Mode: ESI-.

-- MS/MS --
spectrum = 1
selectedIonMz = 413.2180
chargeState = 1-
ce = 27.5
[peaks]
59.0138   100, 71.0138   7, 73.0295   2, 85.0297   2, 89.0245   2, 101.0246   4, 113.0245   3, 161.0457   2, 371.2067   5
Composition C21H33O8-; not identified further. Estimated probability 1.00.
Peak assignments: 371.2067: C19H31O7-; 101.0246: C4H5O3-; 71.0138: C3H3O2-; 59.0138: C2H3O2-

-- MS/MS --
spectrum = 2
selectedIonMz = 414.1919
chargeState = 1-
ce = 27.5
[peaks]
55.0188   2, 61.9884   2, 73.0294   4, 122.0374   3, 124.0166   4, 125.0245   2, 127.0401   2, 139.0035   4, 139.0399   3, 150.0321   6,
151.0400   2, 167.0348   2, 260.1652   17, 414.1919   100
Ion formula probably C23H28NO6-. Estimated probability 0.87.
Peak assignments: 414.1919: C23H28NO6- precursor; 260.1652: C16H22NO2-; 167.0348: C8H7O4-; 151.0400: C8H7O3-; 150.0321: C8H6O3-•; 139.0399: C7H7O3-; 127.0401: C6H7O3-; 125.0245: C6H5O3-; 124.0166: C6H4O3-•; 122.0374: C7H6O2-•; 73.0294: C3H5O2-; 55.0188: C3H3O-

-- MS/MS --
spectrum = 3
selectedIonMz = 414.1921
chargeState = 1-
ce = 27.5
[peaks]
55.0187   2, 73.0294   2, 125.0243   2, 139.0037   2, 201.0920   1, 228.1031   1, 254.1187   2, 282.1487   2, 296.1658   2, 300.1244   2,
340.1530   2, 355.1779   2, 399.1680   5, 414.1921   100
Ion formula probably C23H28NO6-. Estimated probability 0.89.
Peak assignments: 414.1921: C23H28NO6- precursor; 399.1680: C22H25NO6-•; 355.1779: C21H25NO4-•; 300.1244: C17H18NO4-; 296.1658: C19H22NO2-; 254.1187: C16H16NO2-; 228.1031: C14H14NO2-; 201.0920: C13H13O2-; 125.0243: C6H5O3-; 73.0294: C3H5O2-; 55.0187: C3H3O-

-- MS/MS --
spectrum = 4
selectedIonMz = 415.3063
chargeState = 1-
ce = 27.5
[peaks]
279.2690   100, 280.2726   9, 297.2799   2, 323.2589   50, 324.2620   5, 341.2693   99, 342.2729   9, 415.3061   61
Composition C23H43O6-; not identified further. Estimated probability 1.00.
Peak assignments: 415.3061: C23H43O6- precursor; 341.2693: C20H37O4-; 323.2589: C20H35O3-; 279.2690: C19H35O-

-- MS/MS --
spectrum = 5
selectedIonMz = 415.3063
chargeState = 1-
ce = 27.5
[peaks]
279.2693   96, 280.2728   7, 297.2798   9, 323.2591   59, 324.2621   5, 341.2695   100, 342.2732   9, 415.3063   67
Composition C23H43O6-; not identified further. Estimated probability 1.00.
Peak assignments: 415.3063: C23H43O6- precursor; 341.2695: C20H37O4-; 323.2591: C20H35O3-; 297.2798: C19H37O2-; 279.2693: C19H35O-

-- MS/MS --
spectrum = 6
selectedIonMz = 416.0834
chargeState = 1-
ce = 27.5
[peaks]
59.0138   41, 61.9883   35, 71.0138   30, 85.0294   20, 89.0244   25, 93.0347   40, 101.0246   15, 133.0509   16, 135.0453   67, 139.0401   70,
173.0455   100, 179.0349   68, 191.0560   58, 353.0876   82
Composition C16H18NO12-; not identified further. Estimated probability 0.96.
Peak assignments: 191.0560: C7H11O6-; 179.0349: C9H7O4-; 173.0455: C7H9O5-; 139.0401: C7H7O3-; 135.0453: C8H7O2-; 133.0509: C5H9O4-; 101.0246: C4H5O3-; 93.0347: C6H5O-; 89.0244: C3H5O3-; 85.0294: C4H5O2-; 71.0138: C3H3O2-; 59.0138: C2H3O2-

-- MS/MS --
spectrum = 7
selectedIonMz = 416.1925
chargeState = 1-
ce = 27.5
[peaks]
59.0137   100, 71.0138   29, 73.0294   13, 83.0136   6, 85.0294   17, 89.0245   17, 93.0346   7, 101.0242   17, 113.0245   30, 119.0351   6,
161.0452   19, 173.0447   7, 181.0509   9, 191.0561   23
Composition C19H30NO9-; not identified further. Estimated probability 0.98.
Peak assignments: 191.0561: C7H11O6-; 181.0509: C9H9O4-; 173.0447: C7H9O5-; 161.0452: C6H9O5-; 119.0351: C4H7O4-; 113.0245: C5H5O3-; 101.0242: C4H5O3-; 93.0346: C6H5O-; 89.0245: C3H5O3-; 85.0294: C4H5O2-; 83.0136: C4H3O2-; 73.0294: C3H5O2-; 71.0138: C3H3O2-; 59.0137: C2H3O2-

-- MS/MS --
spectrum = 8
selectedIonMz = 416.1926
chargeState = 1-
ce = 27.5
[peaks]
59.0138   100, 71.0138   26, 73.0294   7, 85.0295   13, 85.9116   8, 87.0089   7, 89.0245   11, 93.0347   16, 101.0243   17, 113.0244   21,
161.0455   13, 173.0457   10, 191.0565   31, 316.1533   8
Composition C19H30NO9-; not identified further. Estimated probability 0.98.
Peak assignments: 191.0565: C7H11O6-; 173.0457: C7H9O5-; 161.0455: C6H9O5-; 113.0244: C5H5O3-; 101.0243: C4H5O3-; 93.0347: C6H5O-; 89.0245: C3H5O3-; 87.0089: C3H3O3-; 85.0295: C4H5O2-; 73.0294: C3H5O2-; 71.0138: C3H3O2-; 59.0138: C2H3O2-

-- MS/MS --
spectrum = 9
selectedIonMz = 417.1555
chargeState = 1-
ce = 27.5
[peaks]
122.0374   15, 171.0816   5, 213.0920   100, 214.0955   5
Likely formula C22H26O8 ([M-H]-, ion C22H25O8-). Class: Stilbenes. Estimated probability 0.99.
Peak assignments: 213.0920: C14H13O2-; 171.0816: C12H11O-; 122.0374: C7H6O2-•

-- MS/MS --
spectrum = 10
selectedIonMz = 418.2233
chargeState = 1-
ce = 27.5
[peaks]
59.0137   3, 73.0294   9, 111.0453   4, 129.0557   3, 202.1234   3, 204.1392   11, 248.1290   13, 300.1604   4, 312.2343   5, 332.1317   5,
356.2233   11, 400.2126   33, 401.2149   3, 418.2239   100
Likely formula C23H33NO6 ([M-H]-, ion C23H32NO6-). Estimated probability 0.98.
Peak assignments: 418.2239: C23H32NO6- precursor; 400.2126: C23H30NO5-; 356.2233: C22H30NO3-; 312.2343: C21H30NO-; 300.1604: C18H22NO3-; 248.1290: C14H18NO3-; 204.1392: C13H18NO-; 202.1234: C13H16NO-; 129.0557: C6H9O3-; 111.0453: C6H7O2-; 73.0294: C3H5O2-; 59.0137: C2H3O2-

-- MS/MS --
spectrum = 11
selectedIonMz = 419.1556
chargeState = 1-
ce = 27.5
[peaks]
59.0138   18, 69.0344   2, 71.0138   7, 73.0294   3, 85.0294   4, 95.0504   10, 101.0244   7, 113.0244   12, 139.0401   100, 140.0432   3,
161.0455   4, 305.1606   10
Composition C18H27O11-; not identified further. Estimated probability 0.98.
Peak assignments: 305.1606: C14H25O7-; 139.0401: C7H7O3-; 113.0244: C5H5O3-; 101.0244: C4H5O3-; 95.0504: C6H7O-; 71.0138: C3H3O2-; 59.0138: C2H3O2-

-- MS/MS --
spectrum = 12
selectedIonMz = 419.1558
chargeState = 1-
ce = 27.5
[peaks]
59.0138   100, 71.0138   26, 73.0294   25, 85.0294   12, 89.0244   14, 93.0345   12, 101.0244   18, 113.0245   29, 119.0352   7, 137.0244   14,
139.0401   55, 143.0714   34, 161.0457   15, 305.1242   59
Level 4: C18H28O11 | [M-H]-.
Peak assignments: 305.1242: C13H21O8-; 161.0457: C6H9O5-; 143.0714: C7H11O3-; 139.0401: C7H7O3-; 137.0244: C7H5O3-; 119.0352: C4H7O4-; 113.0245: C5H5O3-; 101.0244: C4H5O3-; 93.0345: C6H5O-; 89.0244: C3H5O3-; 85.0294: C4H5O2-; 73.0294: C3H5O2-; 71.0138: C3H3O2-; 59.0138: C2H3O2-

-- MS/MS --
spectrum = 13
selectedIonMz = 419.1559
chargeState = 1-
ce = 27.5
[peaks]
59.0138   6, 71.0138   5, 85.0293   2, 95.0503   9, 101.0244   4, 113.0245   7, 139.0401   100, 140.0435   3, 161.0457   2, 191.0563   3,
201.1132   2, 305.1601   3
Composition C18H27O11-; not identified further. Estimated probability 0.98.
Peak assignments: 139.0401: C7H7O3-; 113.0245: C5H5O3-; 101.0244: C4H5O3-; 95.0503: C6H7O-; 71.0138: C3H3O2-; 59.0138: C2H3O2-

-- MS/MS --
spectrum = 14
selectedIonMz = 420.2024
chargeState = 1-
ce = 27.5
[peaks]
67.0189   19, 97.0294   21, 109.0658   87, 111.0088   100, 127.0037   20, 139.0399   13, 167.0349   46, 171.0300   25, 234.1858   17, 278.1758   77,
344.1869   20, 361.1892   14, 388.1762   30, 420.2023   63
Composition C22H30NO7-; not identified further. Estimated probability 1.00.
Peak assignments: 420.2023: C22H30NO7- precursor; 388.1762: C21H26NO6-; 361.1892: C20H27NO5-•; 344.1869: C20H26NO4-; 278.1758: C16H24NO3-; 234.1858: C15H24NO-; 171.0300: C7H7O5-; 167.0349: C8H7O4-; 139.0399: C7H7O3-; 127.0037: C5H3O4-; 111.0088: C5H3O3-; 109.0658: C7H9O-; 97.0294: C5H5O2-; 67.0189: C4H3O-

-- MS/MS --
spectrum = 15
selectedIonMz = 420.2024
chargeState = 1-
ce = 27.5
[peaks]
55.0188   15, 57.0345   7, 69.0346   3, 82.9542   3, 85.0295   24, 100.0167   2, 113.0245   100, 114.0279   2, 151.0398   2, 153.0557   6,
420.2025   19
Ion formula probably C22H30NO7-. Estimated probability 0.64.
Peak assignments: 420.2025: C22H30NO7- precursor; 153.0557: C8H9O3-; 113.0245: C5H5O3-; 85.0295: C4H5O2-; 57.0345: C3H5O-; 55.0188: C3H3O-

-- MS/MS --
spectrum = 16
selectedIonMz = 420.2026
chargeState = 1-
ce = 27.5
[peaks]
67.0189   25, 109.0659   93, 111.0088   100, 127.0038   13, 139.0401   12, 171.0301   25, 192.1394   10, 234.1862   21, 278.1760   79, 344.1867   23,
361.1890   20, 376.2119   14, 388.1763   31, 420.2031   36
Composition C22H30NO7-; not identified further. Estimated probability 1.00.
Peak assignments: 420.2031: C22H30NO7- precursor; 388.1763: C21H26NO6-; 376.2119: C21H30NO5-; 361.1890: C20H27NO5-•; 344.1867: C20H26NO4-; 278.1760: C16H24NO3-; 234.1862: C15H24NO-; 192.1394: C12H18NO-; 171.0301: C7H7O5-; 139.0401: C7H7O3-; 127.0038: C5H3O4-; 111.0088: C5H3O3-; 109.0659: C7H9O-; 67.0189: C4H3O-

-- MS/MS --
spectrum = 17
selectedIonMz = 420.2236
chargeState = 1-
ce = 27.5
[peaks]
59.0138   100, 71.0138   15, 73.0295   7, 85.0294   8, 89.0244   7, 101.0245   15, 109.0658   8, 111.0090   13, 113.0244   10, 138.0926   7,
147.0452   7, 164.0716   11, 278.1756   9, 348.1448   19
Ion formula probably C19H34NO9-. Estimated probability 0.75.
Peak assignments: 278.1756: C16H24NO3-; 164.0716: C9H10NO2-; 147.0452: C9H7O2-; 138.0926: C8H12NO-; 113.0244: C5H5O3-; 111.0090: C5H3O3-; 109.0658: C7H9O-; 101.0245: C4H5O3-; 89.0244: C3H5O3-; 85.0294: C4H5O2-; 73.0295: C3H5O2-; 71.0138: C3H3O2-; 59.0138: C2H3O2-

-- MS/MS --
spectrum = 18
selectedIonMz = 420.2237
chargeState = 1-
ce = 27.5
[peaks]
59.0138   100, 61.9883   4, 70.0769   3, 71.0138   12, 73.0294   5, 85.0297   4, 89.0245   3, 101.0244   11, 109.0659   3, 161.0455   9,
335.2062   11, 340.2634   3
Ion formula probably C19H34NO9-. Estimated probability 0.61.
Peak assignments: 161.0455: C6H9O5-; 101.0244: C4H5O3-; 85.0297: C4H5O2-; 73.0294: C3H5O2-; 71.0138: C3H3O2-; 59.0138: C2H3O2-

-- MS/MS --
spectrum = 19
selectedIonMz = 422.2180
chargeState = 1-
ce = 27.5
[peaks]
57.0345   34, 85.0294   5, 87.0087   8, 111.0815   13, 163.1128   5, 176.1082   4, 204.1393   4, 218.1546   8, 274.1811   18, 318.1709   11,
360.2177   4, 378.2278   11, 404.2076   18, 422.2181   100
Ion formula probably C22H32NO7-. Estimated probability 0.88.
Peak assignments: 422.2181: C22H32NO7- precursor; 404.2076: C22H30NO6-; 378.2278: C21H32NO5-; 360.2177: C21H30NO4-; 318.1709: C18H24NO4-; 274.1811: C17H24NO2-; 218.1546: C14H20NO-; 204.1393: C13H18NO-; 176.1082: C11H14NO-; 163.1128: C11H15O-; 111.0815: C7H11O-; 87.0087: C3H3O3-; 85.0294: C4H5O2-; 57.0345: C3H5O-

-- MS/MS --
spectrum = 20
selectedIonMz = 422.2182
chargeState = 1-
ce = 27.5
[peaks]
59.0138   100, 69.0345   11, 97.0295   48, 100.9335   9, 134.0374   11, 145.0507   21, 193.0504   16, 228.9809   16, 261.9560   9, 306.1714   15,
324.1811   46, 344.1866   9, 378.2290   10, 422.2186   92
Composition C22H32NO7-; not identified further. Estimated probability 0.91.
Peak assignments: 422.2186: C22H32NO7- precursor; 378.2290: C21H32NO5-; 344.1866: C20H26NO4-; 324.1811: C17H26NO5-; 306.1714: C17H24NO4-; 193.0504: C10H9O4-; 145.0507: C6H9O4-; 134.0374: C8H6O2-•; 97.0295: C5H5O2-; 69.0345: C4H5O-; 59.0138: C2H3O2-

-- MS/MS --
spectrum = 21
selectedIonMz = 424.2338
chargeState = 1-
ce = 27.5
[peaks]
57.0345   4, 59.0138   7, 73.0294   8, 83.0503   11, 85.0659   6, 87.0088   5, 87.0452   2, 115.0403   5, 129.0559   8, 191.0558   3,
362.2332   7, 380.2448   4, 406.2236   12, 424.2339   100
Composition C22H34NO7-; not identified further. Estimated probability 0.98.
Peak assignments: 424.2339: C22H34NO7- precursor; 406.2236: C22H32NO6-; 380.2448: C21H34NO5-; 362.2332: C21H32NO4-; 191.0558: C7H11O6-; 129.0559: C6H9O3-; 115.0403: C5H7O3-; 87.0452: C4H7O2-; 87.0088: C3H3O3-; 85.0659: C5H9O-; 83.0503: C5H7O-; 73.0294: C3H5O2-; 59.0138: C2H3O2-; 57.0345: C3H5O-

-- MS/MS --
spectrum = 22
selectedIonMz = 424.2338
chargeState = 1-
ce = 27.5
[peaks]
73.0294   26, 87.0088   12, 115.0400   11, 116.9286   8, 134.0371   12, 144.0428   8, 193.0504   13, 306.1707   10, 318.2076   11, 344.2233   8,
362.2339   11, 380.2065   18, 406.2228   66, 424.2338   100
Composition C22H34NO7-; not identified further. Estimated probability 0.94.
Peak assignments: 424.2338: C22H34NO7- precursor; 406.2228: C22H32NO6-; 362.2339: C21H32NO4-; 344.2233: C21H30NO3-; 318.2076: C19H28NO3-; 306.1707: C17H24NO4-; 193.0504: C10H9O4-; 134.0371: C8H6O2-•; 115.0400: C5H7O3-; 87.0088: C3H3O3-; 73.0294: C3H5O2-

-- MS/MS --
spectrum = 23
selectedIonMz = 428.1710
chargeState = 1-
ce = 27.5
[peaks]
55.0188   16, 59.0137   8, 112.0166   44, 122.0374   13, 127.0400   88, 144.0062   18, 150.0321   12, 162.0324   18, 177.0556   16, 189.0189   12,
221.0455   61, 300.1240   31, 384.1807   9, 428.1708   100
Composition C23H26NO7-; not identified further. Estimated probability 0.96.
Peak assignments: 428.1708: C23H26NO7- precursor; 384.1807: C22H26NO5-; 300.1240: C17H18NO4-; 221.0455: C11H9O5-; 177.0556: C10H9O3-; 162.0324: C9H6O3-•; 150.0321: C8H6O3-•; 144.0062: C5H4O5-•; 127.0400: C6H7O3-; 122.0374: C7H6O2-•; 112.0166: C5H4O3-•; 59.0137: C2H3O2-; 55.0188: C3H3O-

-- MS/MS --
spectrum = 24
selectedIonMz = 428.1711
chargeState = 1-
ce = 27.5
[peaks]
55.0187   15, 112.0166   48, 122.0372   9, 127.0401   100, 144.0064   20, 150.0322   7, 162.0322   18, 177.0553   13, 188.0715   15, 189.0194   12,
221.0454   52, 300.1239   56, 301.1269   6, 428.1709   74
Composition C23H26NO7-; not identified further. Estimated probability 0.96.
Peak assignments: 428.1709: C23H26NO7- precursor; 300.1239: C17H18NO4-; 221.0454: C11H9O5-; 188.0715: C11H10NO2-; 177.0553: C10H9O3-; 162.0322: C9H6O3-•; 144.0064: C5H4O5-•; 127.0401: C6H7O3-; 112.0166: C5H4O3-•; 55.0187: C3H3O-

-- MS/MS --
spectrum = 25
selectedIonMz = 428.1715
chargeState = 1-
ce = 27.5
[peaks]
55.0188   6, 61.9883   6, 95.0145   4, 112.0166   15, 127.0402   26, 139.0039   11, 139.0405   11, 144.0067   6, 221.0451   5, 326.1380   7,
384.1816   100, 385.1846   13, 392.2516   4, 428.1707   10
Ion formula probably C23H26NO7-. Estimated probability 0.81.
Peak assignments: 428.1707: C23H26NO7- precursor; 384.1816: C22H26NO5-; 221.0451: C11H9O5-; 139.0405: C7H7O3-; 127.0402: C6H7O3-; 112.0166: C5H4O3-•; 95.0145: C5H3O2-; 55.0188: C3H3O-

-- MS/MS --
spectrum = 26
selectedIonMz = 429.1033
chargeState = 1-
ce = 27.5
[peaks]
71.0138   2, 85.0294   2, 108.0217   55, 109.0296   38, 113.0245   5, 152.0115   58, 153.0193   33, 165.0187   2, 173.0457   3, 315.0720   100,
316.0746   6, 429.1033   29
Likely formula C18H22O12 ([M-H]-, ion C18H21O12-). Estimated probability 0.95.
Ranked candidates for C18H22O12 [M-H]-: O=C1OCC2(O)COC(OC3C(Oc4ccc(O)c1c4)OC(CO)C(O)C3O)C2O (in silico) 11%; not listed 89%
Peak assignments: 429.1033: C18H21O12- precursor; 315.0720: C13H15O9-; 153.0193: C7H5O4-; 152.0115: C7H4O4-•; 113.0245: C5H5O3-; 109.0296: C6H5O2-; 108.0217: C6H4O2-•

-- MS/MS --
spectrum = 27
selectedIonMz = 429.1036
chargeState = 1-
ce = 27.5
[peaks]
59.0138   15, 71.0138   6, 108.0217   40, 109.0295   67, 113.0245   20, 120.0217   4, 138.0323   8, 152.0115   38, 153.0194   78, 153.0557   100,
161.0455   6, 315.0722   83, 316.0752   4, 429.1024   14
Likely formula C18H22O12 ([M-H]-, ion C18H21O12-). Estimated probability 0.93.
Ranked candidates for C18H22O12 [M-H]-: O=C1OCC2(O)COC(OC3C(Oc4ccc(O)c1c4)OC(CO)C(O)C3O)C2O (in silico) 11%; not listed 89%
Peak assignments: 429.1024: C18H21O12- precursor; 315.0722: C13H15O9-; 161.0455: C6H9O5-; 153.0557: C8H9O3-; 153.0194: C7H5O4-; 152.0115: C7H4O4-•; 113.0245: C5H5O3-; 109.0295: C6H5O2-; 108.0217: C6H4O2-•; 71.0138: C3H3O2-; 59.0138: C2H3O2-

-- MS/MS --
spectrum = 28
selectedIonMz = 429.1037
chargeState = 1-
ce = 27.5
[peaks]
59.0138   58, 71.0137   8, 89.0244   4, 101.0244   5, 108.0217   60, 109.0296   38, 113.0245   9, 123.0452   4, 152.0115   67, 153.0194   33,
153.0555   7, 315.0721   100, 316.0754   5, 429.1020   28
Likely formula C18H22O12 ([M-H]-, ion C18H21O12-). Estimated probability 0.95.
Ranked candidates for C18H22O12 [M-H]-: O=C1OCC2(O)COC(OC3C(Oc4ccc(O)c1c4)OC(CO)C(O)C3O)C2O (in silico) 11%; not listed 89%
Peak assignments: 429.1020: C18H21O12- precursor; 315.0721: C13H15O9-; 153.0555: C8H9O3-; 153.0194: C7H5O4-; 152.0115: C7H4O4-•; 123.0452: C7H7O2-; 113.0245: C5H5O3-; 109.0296: C6H5O2-; 108.0217: C6H4O2-•; 101.0244: C4H5O3-; 89.0244: C3H5O3-; 71.0137: C3H3O2-; 59.0138: C2H3O2-

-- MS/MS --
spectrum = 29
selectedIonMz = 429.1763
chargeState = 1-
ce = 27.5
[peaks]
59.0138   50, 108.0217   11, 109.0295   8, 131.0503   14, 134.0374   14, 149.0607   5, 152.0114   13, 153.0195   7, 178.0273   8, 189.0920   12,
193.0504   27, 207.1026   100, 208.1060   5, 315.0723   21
Composition C20H29O10-; not identified further. Estimated probability 0.96.
Peak assignments: 315.0723: C13H15O9-; 207.1026: C12H15O3-; 193.0504: C10H9O4-; 189.0920: C12H13O2-; 153.0195: C7H5O4-; 152.0114: C7H4O4-•; 149.0607: C9H9O2-; 134.0374: C8H6O2-•; 131.0503: C9H7O-; 109.0295: C6H5O2-; 108.0217: C6H4O2-•; 59.0138: C2H3O2-

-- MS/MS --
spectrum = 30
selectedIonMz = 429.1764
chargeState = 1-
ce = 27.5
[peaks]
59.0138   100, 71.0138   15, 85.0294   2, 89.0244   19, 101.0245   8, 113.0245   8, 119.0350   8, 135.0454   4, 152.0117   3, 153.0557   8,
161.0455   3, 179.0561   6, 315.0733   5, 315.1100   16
Composition C20H29O10-; not identified further. Estimated probability 0.97.
Peak assignments: 315.0733: C13H15O9-; 179.0561: C6H11O6-; 153.0557: C8H9O3-; 135.0454: C8H7O2-; 119.0350: C4H7O4-; 113.0245: C5H5O3-; 101.0245: C4H5O3-; 89.0244: C3H5O3-; 71.0138: C3H3O2-; 59.0138: C2H3O2-

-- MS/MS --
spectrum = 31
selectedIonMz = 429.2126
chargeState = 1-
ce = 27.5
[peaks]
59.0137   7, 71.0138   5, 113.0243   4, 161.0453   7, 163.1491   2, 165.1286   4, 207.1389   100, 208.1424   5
Likely formula C21H34O9 ([M-H]-, ion C21H33O9-). Estimated probability 0.72.
Ranked candidates for C20H32O7 [M+HCOO]-: CCCCCCCc1cc(O)cc(OC2OC(CO)C(OC)C(O)C2O)c1 17%; not listed 83%
Peak assignments: 207.1389: C13H19O2-; 165.1286: C11H17O-; 161.0453: C6H9O5-; 113.0243: C5H5O3-; 71.0138: C3H3O2-; 59.0137: C2H3O2-

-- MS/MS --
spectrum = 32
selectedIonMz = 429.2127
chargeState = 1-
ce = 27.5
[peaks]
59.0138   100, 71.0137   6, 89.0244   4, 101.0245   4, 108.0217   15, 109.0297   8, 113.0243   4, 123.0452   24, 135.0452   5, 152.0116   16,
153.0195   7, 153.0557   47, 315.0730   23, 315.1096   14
Best formula C21H34O9 as [M-H]-; not identified further.
Peak assignments: 315.1096: C14H19O8-; 315.0730: C13H15O9-; 153.0557: C8H9O3-; 153.0195: C7H5O4-; 152.0116: C7H4O4-•; 135.0452: C8H7O2-; 123.0452: C7H7O2-; 109.0297: C6H5O2-; 108.0217: C6H4O2-•; 89.0244: C3H5O3-; 71.0137: C3H3O2-; 59.0138: C2H3O2-

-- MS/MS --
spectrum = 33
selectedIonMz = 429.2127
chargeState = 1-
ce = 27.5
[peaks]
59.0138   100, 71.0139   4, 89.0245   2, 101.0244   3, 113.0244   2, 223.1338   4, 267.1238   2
Likely formula C21H34O9 ([M-H]-, ion C21H33O9-). Estimated probability 0.73.
Peak assignments: 223.1338: C13H19O3-; 71.0139: C3H3O2-; 59.0138: C2H3O2-

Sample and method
Species named by the depositors: Stemona japonica
Mass spectrometer: Q Exactive
Title: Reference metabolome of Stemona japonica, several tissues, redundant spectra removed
